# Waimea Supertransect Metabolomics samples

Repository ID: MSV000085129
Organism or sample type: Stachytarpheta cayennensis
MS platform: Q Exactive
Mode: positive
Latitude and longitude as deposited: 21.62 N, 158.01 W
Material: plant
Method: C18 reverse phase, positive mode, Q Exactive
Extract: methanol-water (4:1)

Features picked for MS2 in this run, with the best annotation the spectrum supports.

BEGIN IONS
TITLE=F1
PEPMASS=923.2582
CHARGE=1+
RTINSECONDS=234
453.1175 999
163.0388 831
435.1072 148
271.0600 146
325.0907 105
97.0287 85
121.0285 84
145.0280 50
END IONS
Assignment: No confident match or formula.

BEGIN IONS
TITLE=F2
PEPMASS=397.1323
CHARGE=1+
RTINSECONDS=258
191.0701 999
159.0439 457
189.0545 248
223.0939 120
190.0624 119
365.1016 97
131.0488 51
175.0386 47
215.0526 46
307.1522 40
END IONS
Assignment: No confident match or formula.

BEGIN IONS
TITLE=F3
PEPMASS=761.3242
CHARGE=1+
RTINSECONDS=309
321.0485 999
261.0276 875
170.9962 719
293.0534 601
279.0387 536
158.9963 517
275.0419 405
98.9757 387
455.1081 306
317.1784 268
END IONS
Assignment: No annotation.
